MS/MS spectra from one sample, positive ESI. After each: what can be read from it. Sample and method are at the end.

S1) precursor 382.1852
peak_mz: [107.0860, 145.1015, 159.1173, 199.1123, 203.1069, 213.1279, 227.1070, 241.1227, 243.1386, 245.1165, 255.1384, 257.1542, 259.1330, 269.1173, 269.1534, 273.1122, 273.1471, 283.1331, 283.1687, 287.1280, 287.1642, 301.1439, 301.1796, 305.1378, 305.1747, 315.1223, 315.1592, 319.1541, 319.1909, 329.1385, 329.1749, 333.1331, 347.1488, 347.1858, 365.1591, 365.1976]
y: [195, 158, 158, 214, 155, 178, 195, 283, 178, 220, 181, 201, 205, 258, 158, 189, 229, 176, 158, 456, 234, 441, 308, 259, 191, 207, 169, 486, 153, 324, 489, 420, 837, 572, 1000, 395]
Likely formula C19H24O7 ([M+NH4]+, ion C19H28NO7+). RT 393 s.
Peaks:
  107.0860: C8H11+
  145.1015: C11H13+
  159.1173: C12H15+
  199.1123: C14H15O+
  203.1069: C13H15O2+
  213.1279: C15H17O+
  241.1227: C16H17O2+
  243.1386: C16H19O2+
  255.1384: C17H19O2+
  257.1542: C17H21O2+
  259.1330: C16H19O3+
  269.1173: C17H17O3+
  269.1534: C18H21O2+
  273.1122: C16H17O4+
  283.1331: C18H19O3+
  287.1280: C17H19O4+
  287.1642: C18H23O3+
  301.1439: C18H21O4+
  305.1747: C18H25O4+
  315.1223: C18H19O5+
  319.1541: C18H23O5+
  329.1385: C19H21O5+
  333.1331: C18H21O6+
  347.1488: C19H23O6+
  365.1591: C19H25O7+

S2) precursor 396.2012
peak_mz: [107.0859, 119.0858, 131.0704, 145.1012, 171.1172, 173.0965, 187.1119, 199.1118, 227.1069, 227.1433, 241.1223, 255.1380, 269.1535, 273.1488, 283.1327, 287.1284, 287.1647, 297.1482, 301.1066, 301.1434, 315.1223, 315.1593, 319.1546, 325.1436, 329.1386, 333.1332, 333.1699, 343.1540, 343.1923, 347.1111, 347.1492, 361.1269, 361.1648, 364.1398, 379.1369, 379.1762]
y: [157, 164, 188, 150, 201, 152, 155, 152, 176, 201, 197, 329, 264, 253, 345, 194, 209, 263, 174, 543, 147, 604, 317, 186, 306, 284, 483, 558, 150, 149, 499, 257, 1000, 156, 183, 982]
Likely formula C20H26O7 ([M+NH4]+, ion C20H30NO7+). RT 394 s.
Peaks:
  107.0859: C8H11+
  119.0858: C9H11+
  131.0704: C6H11O3+
  145.1012: C11H13+
  171.1172: C13H15+
  173.0965: C12H13O+
  187.1119: C13H15O+
  199.1118: C14H15O+
  227.1433: C16H19O+
  255.1380: C17H19O2+
  269.1535: C18H21O2+
  273.1488: C17H21O3+
  283.1327: C18H19O3+
  287.1284: C17H19O4+
  287.1647: C18H23O3+
  297.1482: C19H21O3+
  301.1066: C17H17O5+
  301.1434: C18H21O4+
  315.1223: C18H19O5+
  315.1593: C19H23O4+
  319.1546: C18H23O5+
  325.1436: C20H21O4+
  329.1386: C19H21O5+
  333.1332: C18H21O6+
  333.1699: C19H25O5+
  343.1540: C20H23O5+
  347.1492: C19H23O6+
  361.1648: C20H25O6+
  379.1762: C20H27O7+

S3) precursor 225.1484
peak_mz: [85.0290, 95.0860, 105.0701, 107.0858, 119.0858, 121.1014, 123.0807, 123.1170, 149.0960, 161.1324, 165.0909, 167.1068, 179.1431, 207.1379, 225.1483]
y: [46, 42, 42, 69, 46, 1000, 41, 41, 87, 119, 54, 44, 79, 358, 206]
Likely formula C13H20O3 ([M+H]+, ion C13H21O3+). RT 394 s.
Peaks:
  85.0290: C4H5O2+
  95.0860: C7H11+
  105.0701: C8H9+
  107.0858: C8H11+
  119.0858: C9H11+
  121.1014: C9H13+
  123.0807: C8H11O+
  123.1170: C9H15+
  149.0960: C10H13O+
  161.1324: C12H17+
  165.0909: C10H13O2+
  167.1068: C10H15O2+
  179.1431: C12H19O+
  207.1379: C13H19O2+
  225.1483: C13H21O3+ precursor

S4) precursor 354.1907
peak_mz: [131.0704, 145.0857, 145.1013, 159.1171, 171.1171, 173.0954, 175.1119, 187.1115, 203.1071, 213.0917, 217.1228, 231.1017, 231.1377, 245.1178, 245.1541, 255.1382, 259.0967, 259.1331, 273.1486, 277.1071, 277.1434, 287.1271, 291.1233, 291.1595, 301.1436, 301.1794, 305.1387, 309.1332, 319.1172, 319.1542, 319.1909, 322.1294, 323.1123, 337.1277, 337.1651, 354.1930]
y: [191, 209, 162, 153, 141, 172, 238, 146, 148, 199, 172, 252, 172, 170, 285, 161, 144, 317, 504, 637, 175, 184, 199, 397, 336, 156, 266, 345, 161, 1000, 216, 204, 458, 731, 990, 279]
Likely formula C18H24O6 ([M+NH4]+, ion C18H28NO6+). RT 395 s.
Peaks:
  131.0704: C6H11O3+
  145.0857: C7H13O3+
  145.1013: C11H13+
  159.1171: C12H15+
  171.1171: C13H15+
  175.1119: C12H15O+
  187.1115: C13H15O+
  203.1071: C13H15O2+
  217.1228: C14H17O2+
  231.1377: C15H19O2+
  245.1178: C15H17O3+
  245.1541: C16H21O2+
  255.1382: C17H19O2+
  259.0967: C15H15O4+
  259.1331: C16H19O3+
  273.1486: C17H21O3+
  277.1071: C15H17O5+
  277.1434: C16H21O4+
  291.1233: C16H19O5+
  291.1595: C17H23O4+
  301.1436: C18H21O4+
  305.1387: C17H21O5+
  309.1332: C16H21O6+
  319.1542: C18H23O5+
  337.1651: C18H25O6+
  354.1930: C18H28NO6+ precursor

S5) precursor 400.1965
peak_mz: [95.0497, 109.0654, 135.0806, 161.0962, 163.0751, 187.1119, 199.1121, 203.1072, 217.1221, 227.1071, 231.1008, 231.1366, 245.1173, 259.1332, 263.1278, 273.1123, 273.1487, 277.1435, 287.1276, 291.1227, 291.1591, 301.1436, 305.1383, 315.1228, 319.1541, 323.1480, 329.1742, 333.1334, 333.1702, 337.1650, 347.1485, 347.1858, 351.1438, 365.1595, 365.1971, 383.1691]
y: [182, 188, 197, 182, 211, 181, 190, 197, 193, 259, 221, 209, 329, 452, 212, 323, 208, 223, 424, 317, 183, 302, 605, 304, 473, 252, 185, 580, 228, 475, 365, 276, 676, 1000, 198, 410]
Likely formula C19H26O8 ([M+NH4]+, ion C19H30NO8+). RT 396 s.
Peaks:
  95.0497: C6H7O+
  109.0654: C7H9O+
  135.0806: C9H11O+
  161.0962: C11H13O+
  163.0751: C10H11O2+
  187.1119: C13H15O+
  199.1121: C14H15O+
  203.1072: C13H15O2+
  217.1221: C14H17O2+
  259.1332: C16H19O3+
  263.1278: C15H19O4+
  273.1123: C16H17O4+
  273.1487: C17H21O3+
  277.1435: C16H21O4+
  287.1276: C17H19O4+
  291.1227: C16H19O5+
  291.1591: C17H23O4+
  301.1436: C18H21O4+
  305.1383: C17H21O5+
  315.1228: C18H19O5+
  319.1541: C18H23O5+
  333.1334: C18H21O6+
  337.1650: C18H25O6+
  347.1485: C19H23O6+
  351.1438: C18H23O7+
  365.1595: C19H25O7+

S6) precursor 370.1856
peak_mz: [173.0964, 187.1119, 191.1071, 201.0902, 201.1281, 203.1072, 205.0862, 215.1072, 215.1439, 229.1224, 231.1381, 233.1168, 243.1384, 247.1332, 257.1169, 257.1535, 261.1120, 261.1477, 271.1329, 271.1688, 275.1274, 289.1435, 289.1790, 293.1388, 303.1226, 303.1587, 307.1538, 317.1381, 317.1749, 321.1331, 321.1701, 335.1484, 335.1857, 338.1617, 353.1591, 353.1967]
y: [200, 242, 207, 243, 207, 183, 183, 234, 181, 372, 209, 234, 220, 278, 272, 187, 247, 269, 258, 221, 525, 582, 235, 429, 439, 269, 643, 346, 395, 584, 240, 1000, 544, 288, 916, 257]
Composition C18H28NO7+; not identified further. RT 397 s.
Peaks:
  173.0964: C12H13O+
  187.1119: C13H15O+
  191.1071: C12H15O2+
  201.1281: C14H17O+
  203.1072: C13H15O2+
  205.0862: C12H13O3+
  215.1439: C15H19O+
  229.1224: C15H17O2+
  231.1381: C15H19O2+
  233.1168: C14H17O3+
  243.1384: C16H19O2+
  247.1332: C15H19O3+
  257.1169: C16H17O3+
  257.1535: C17H21O2+
  261.1120: C15H17O4+
  271.1329: C17H19O3+
  275.1274: C16H19O4+
  289.1435: C17H21O4+
  293.1388: C16H21O5+
  303.1226: C17H19O5+
  307.1538: C17H23O5+
  317.1381: C18H21O5+
  321.1331: C17H21O6+
  335.1484: C18H23O6+
  338.1617: C17H24NO6+
  353.1591: C18H25O7+

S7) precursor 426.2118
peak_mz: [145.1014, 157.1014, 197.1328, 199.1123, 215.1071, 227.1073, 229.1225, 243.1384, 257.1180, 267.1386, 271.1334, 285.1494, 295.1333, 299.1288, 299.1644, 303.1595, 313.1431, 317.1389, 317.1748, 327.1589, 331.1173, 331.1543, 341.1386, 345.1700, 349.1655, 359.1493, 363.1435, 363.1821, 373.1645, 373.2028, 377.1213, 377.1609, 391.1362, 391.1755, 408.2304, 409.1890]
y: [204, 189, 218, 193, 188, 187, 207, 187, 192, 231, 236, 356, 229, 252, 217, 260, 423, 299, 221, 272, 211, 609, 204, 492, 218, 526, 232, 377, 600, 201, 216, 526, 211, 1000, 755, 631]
Likely formula C21H28O8 ([M+NH4]+, ion C21H32NO8+). RT 398 s.
Peaks:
  145.1014: C11H13+
  157.1014: C12H13+
  197.1328: C15H17+
  199.1123: C14H15O+
  215.1071: C14H15O2+
  227.1073: C15H15O2+
  229.1225: C15H17O2+
  243.1384: C16H19O2+
  267.1386: C18H19O2+
  285.1494: C18H21O3+
  295.1333: C19H19O3+
  299.1288: C18H19O4+
  299.1644: C19H23O3+
  303.1595: C18H23O4+
  313.1431: C19H21O4+
  317.1389: C18H21O5+
  317.1748: C19H25O4+
  327.1589: C20H23O4+
  331.1173: C18H19O6+
  331.1543: C19H23O5+
  341.1386: C20H21O5+
  345.1700: C20H25O5+
  349.1655: C19H25O6+
  359.1493: C20H23O6+
  363.1435: C19H23O7+
  363.1821: C20H27O6+
  373.1645: C21H25O6+
  377.1609: C20H25O7+
  391.1755: C21H27O7+

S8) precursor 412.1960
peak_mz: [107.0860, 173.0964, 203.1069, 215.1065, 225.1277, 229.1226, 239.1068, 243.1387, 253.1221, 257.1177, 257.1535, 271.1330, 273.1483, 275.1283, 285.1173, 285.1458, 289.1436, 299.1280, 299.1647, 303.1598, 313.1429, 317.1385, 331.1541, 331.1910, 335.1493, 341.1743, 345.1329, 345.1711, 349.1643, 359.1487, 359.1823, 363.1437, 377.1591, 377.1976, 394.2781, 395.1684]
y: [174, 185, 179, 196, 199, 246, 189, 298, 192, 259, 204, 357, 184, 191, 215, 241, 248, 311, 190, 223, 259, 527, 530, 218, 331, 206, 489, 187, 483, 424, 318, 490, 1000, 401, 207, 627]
Likely formula C20H26O8 ([M+NH4]+, ion C20H30NO8+). RT 400 s.
Peaks:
  107.0860: C8H11+
  173.0964: C12H13O+
  203.1069: C13H15O2+
  215.1065: C14H15O2+
  225.1277: C16H17O+
  229.1226: C15H17O2+
  243.1387: C16H19O2+
  253.1221: C17H17O2+
  257.1535: C17H21O2+
  271.1330: C17H19O3+
  273.1483: C17H21O3+
  275.1283: C16H19O4+
  289.1436: C17H21O4+
  299.1280: C18H19O4+
  299.1647: C19H23O3+
  303.1598: C18H23O4+
  313.1429: C19H21O4+
  317.1385: C18H21O5+
  331.1541: C19H23O5+
  335.1493: C18H23O6+
  345.1329: C19H21O6+
  349.1643: C19H25O6+
  359.1487: C20H23O6+
  363.1437: C19H23O7+
  377.1591: C20H25O7+

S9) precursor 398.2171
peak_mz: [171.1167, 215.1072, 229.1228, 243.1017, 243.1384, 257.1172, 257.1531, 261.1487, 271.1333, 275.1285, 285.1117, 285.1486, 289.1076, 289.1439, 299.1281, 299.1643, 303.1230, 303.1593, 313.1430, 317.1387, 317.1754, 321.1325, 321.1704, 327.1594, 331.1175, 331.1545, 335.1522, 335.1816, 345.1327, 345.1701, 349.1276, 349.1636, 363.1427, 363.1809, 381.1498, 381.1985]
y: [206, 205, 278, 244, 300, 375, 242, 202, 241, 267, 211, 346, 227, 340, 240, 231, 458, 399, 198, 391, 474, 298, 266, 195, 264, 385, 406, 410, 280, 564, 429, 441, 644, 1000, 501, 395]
Likely formula C20H28O7 ([M+NH4]+, ion C20H32NO7+). RT 400 s.
Peaks:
  171.1167: C13H15+
  215.1072: C14H15O2+
  261.1487: C16H21O3+
  271.1333: C17H19O3+
  285.1117: C17H17O4+
  285.1486: C18H21O3+
  289.1439: C17H21O4+
  299.1281: C18H19O4+
  299.1643: C19H23O3+
  303.1230: C17H19O5+
  303.1593: C18H23O4+
  313.1430: C19H21O4+
  317.1387: C18H21O5+
  317.1754: C19H25O4+
  321.1704: C18H25O5+
  327.1594: C20H23O4+
  331.1545: C19H23O5+
  345.1701: C20H25O5+
  363.1809: C20H27O6+

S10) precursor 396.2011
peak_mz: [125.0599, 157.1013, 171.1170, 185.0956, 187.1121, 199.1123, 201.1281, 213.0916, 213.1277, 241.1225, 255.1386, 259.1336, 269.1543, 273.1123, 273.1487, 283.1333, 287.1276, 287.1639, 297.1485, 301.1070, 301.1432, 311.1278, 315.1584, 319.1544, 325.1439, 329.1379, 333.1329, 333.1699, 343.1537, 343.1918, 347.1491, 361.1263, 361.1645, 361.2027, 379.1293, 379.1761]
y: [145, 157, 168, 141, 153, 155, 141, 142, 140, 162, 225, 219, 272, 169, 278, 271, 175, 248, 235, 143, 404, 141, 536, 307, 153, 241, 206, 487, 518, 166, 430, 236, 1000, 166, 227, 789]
Likely formula C20H26O7 ([M+NH4]+, ion C20H30NO7+). RT 400 s.
Peaks:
  125.0599: C7H9O2+
  157.1013: C12H13+
  171.1170: C13H15+
  185.0956: C13H13O+
  187.1121: C13H15O+
  199.1123: C14H15O+
  201.1281: C14H17O+
  213.0916: C14H13O2+
  213.1277: C15H17O+
  255.1386: C17H19O2+
  259.1336: C16H19O3+
  269.1543: C18H21O2+
  273.1487: C17H21O3+
  283.1333: C18H19O3+
  287.1276: C17H19O4+
  287.1639: C18H23O3+
  297.1485: C19H21O3+
  301.1070: C17H17O5+
  301.1432: C18H21O4+
  311.1278: C19H19O4+
  319.1544: C18H23O5+
  325.1439: C20H21O4+
  329.1379: C19H21O5+
  333.1329: C18H21O6+
  333.1699: C19H25O5+
  343.1537: C20H23O5+
  347.1491: C19H23O6+
  361.1645: C20H25O6+
  379.1761: C20H27O7+

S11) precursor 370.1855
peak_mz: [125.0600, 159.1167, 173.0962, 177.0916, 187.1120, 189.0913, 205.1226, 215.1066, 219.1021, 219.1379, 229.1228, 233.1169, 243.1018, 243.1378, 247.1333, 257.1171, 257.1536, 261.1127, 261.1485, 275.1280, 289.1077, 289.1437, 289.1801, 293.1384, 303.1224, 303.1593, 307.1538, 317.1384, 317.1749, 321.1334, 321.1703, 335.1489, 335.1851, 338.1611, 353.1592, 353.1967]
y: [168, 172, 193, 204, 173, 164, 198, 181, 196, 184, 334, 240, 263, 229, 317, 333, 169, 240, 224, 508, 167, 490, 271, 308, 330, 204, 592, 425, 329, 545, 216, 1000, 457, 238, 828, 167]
Composition C18H28NO7+; not identified further. RT 402 s.
Peaks:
  125.0600: C7H9O2+
  159.1167: C12H15+
  173.0962: C12H13O+
  177.0916: C11H13O2+
  187.1120: C13H15O+
  189.0913: C12H13O2+
  205.1226: C13H17O2+
  219.1021: C13H15O3+
  219.1379: C14H19O2+
  229.1228: C15H17O2+
  233.1169: C14H17O3+
  243.1018: C15H15O3+
  243.1378: C16H19O2+
  247.1333: C15H19O3+
  257.1171: C16H17O3+
  257.1536: C17H21O2+
  261.1127: C15H17O4+
  261.1485: C16H21O3+
  275.1280: C16H19O4+
  289.1077: C16H17O5+
  289.1437: C17H21O4+
  293.1384: C16H21O5+
  303.1224: C17H19O5+
  307.1538: C17H23O5+
  317.1384: C18H21O5+
  321.1334: C17H21O6+
  335.1489: C18H23O6+
  338.1611: C17H24NO6+
  353.1592: C18H25O7+

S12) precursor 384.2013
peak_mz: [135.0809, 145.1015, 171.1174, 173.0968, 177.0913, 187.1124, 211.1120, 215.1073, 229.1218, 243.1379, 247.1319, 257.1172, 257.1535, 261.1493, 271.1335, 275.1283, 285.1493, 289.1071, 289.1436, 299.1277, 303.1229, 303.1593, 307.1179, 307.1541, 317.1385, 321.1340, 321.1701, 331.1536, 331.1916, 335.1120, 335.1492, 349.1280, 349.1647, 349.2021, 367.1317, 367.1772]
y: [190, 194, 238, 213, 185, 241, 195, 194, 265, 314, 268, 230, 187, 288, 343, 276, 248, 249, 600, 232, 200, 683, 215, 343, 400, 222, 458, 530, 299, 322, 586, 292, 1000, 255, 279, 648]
Likely formula C19H26O7 ([M+NH4]+, ion C19H30NO7+). RT 403 s.
Peaks:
  135.0809: C9H11O+
  145.1015: C11H13+
  171.1174: C13H15+
  173.0968: C12H13O+
  177.0913: C11H13O2+
  187.1124: C13H15O+
  211.1120: C15H15O+
  243.1379: C16H19O2+
  257.1172: C16H17O3+
  257.1535: C17H21O2+
  261.1493: C16H21O3+
  271.1335: C17H19O3+
  275.1283: C16H19O4+
  285.1493: C18H21O3+
  289.1071: C16H17O5+
  289.1436: C17H21O4+
  299.1277: C18H19O4+
  303.1229: C17H19O5+
  303.1593: C18H23O4+
  307.1179: C16H19O6+
  307.1541: C17H23O5+
  317.1385: C18H21O5+
  321.1340: C17H21O6+
  321.1701: C18H25O5+
  331.1536: C19H23O5+
  335.1492: C18H23O6+
  349.1647: C19H25O6+
  367.1772: C19H27O7+

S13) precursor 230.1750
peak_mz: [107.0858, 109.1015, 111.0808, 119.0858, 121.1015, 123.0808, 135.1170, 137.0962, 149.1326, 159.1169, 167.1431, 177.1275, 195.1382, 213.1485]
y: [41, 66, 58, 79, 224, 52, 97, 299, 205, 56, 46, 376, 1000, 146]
Likely formula C12H20O3 ([M+NH4]+, ion C12H24NO3+). RT 403 s.
Peaks:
  107.0858: C8H11+
  109.1015: C8H13+
  111.0808: C7H11O+
  119.0858: C9H11+
  121.1015: C9H13+
  123.0808: C8H11O+
  135.1170: C10H15+
  137.0962: C9H13O+
  149.1326: C11H17+
  159.1169: C12H15+
  167.1431: C11H19O+
  177.1275: C12H17O+
  195.1382: C12H19O2+
  213.1485: C12H21O3+

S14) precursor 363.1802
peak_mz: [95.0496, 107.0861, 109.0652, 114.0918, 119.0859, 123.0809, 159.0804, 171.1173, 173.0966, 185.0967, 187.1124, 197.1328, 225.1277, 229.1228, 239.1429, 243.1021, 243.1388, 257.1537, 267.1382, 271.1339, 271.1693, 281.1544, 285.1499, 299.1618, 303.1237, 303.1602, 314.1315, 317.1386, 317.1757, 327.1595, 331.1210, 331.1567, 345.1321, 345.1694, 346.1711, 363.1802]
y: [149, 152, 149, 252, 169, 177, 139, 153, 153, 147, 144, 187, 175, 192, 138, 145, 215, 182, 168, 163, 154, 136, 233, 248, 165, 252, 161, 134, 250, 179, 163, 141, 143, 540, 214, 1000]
Likely formula C20H26O6 ([M+H]+, ion C20H27O6+). RT 404 s.
Peaks:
  95.0496: C6H7O+
  107.0861: C8H11+
  109.0652: C7H9O+
  119.0859: C9H11+
  123.0809: C8H11O+
  159.0804: C11H11O+
  171.1173: C13H15+
  173.0966: C12H13O+
  185.0967: C13H13O+
  187.1124: C13H15O+
  197.1328: C15H17+
  225.1277: C16H17O+
  229.1228: C15H17O2+
  239.1429: C17H19O+
  243.1021: C15H15O3+
  243.1388: C16H19O2+
  257.1537: C17H21O2+
  267.1382: C18H19O2+
  271.1339: C17H19O3+
  271.1693: C18H23O2+
  281.1544: C19H21O2+
  285.1499: C18H21O3+
  303.1237: C17H19O5+
  303.1602: C18H23O4+
  317.1386: C18H21O5+
  317.1757: C19H25O4+
  327.1595: C20H23O4+
  345.1694: C20H25O5+
  363.1802: C20H27O6+ precursor

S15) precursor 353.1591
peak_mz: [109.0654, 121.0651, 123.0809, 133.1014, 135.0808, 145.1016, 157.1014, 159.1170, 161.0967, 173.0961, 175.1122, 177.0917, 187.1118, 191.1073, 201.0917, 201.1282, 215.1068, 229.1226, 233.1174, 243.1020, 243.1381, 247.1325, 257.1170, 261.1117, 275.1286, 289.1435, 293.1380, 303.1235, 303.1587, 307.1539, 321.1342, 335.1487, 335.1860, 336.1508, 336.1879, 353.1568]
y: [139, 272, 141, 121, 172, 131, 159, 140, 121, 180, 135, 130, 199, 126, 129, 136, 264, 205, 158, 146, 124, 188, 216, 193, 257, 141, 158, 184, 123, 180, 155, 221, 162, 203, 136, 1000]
No confident match or formula. RT 405 s.

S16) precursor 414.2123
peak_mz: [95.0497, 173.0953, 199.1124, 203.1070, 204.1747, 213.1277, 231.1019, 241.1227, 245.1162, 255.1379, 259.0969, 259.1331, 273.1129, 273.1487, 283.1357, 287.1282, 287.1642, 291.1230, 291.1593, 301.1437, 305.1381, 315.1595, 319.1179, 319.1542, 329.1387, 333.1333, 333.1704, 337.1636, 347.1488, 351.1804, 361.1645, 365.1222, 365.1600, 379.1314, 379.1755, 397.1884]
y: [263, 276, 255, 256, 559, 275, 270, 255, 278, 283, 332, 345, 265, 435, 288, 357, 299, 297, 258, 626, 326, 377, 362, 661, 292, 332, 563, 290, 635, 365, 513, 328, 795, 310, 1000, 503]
Composition C20H32NO8+; not identified further. RT 406 s.
Peaks:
  95.0497: C6H7O+
  199.1124: C14H15O+
  203.1070: C13H15O2+
  204.1747: C14H22N+
  213.1277: C15H17O+
  255.1379: C17H19O2+
  273.1487: C17H21O3+
  287.1282: C17H19O4+
  287.1642: C18H23O3+
  291.1593: C17H23O4+
  301.1437: C18H21O4+
  305.1381: C17H21O5+
  315.1595: C19H23O4+
  319.1179: C17H19O6+
  319.1542: C18H23O5+
  329.1387: C19H21O5+
  333.1333: C18H21O6+
  333.1704: C19H25O5+
  347.1488: C19H23O6+
  351.1804: C19H27O6+
  361.1645: C20H25O6+
  365.1600: C19H25O7+
  379.1755: C20H27O7+

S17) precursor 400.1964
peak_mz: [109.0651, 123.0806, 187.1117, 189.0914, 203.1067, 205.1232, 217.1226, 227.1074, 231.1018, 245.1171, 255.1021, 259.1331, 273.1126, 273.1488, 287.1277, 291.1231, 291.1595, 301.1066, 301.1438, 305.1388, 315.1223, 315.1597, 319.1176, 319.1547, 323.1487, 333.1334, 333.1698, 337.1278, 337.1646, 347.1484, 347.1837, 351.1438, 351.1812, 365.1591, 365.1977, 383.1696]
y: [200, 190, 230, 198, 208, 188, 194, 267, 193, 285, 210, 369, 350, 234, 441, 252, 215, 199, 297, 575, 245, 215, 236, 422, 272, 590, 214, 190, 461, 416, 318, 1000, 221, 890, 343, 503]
Likely formula C19H26O8 ([M+NH4]+, ion C19H30NO8+). RT 406 s.
Peaks:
  109.0651: C7H9O+
  123.0806: C8H11O+
  187.1117: C13H15O+
  189.0914: C12H13O2+
  203.1067: C13H15O2+
  205.1232: C13H17O2+
  217.1226: C14H17O2+
  255.1021: C16H15O3+
  259.1331: C16H19O3+
  273.1126: C16H17O4+
  273.1488: C17H21O3+
  287.1277: C17H19O4+
  291.1231: C16H19O5+
  291.1595: C17H23O4+
  301.1066: C17H17O5+
  301.1438: C18H21O4+
  305.1388: C17H21O5+
  315.1223: C18H19O5+
  319.1176: C17H19O6+
  319.1547: C18H23O5+
  323.1487: C17H23O6+
  333.1334: C18H21O6+
  337.1278: C17H21O7+
  337.1646: C18H25O6+
  347.1484: C19H23O6+
  351.1438: C18H23O7+
  365.1591: C19H25O7+
  383.1696: C19H27O8+

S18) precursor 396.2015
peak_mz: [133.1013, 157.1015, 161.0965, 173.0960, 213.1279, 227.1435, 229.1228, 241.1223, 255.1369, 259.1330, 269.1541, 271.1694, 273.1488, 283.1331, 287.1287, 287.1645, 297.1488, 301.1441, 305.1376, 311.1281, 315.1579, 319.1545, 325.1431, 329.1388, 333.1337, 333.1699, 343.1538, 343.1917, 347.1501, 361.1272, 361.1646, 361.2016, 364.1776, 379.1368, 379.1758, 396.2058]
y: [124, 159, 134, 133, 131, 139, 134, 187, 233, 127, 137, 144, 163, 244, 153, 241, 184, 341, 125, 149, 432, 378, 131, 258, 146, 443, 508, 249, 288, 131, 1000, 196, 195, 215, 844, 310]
Likely formula C20H26O7 ([M+NH4]+, ion C20H30NO7+). RT 407 s.
Peaks:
  133.1013: C10H13+
  157.1015: C12H13+
  161.0965: C11H13O+
  173.0960: C12H13O+
  213.1279: C15H17O+
  227.1435: C16H19O+
  229.1228: C15H17O2+
  259.1330: C16H19O3+
  269.1541: C18H21O2+
  271.1694: C18H23O2+
  273.1488: C17H21O3+
  283.1331: C18H19O3+
  287.1287: C17H19O4+
  287.1645: C18H23O3+
  297.1488: C19H21O3+
  301.1441: C18H21O4+
  311.1281: C19H19O4+
  319.1545: C18H23O5+
  325.1431: C20H21O4+
  329.1388: C19H21O5+
  333.1337: C18H21O6+
  333.1699: C19H25O5+
  343.1538: C20H23O5+
  347.1501: C19H23O6+
  361.1646: C20H25O6+
  364.1776: C19H26NO6+
  379.1758: C20H27O7+
  396.2058: C20H30NO7+ precursor

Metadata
Mass spectrometer: Q Exactive
Run type: pooled QC
Method: acidic mobile phase
Project: 2D-DOM I
Keywords: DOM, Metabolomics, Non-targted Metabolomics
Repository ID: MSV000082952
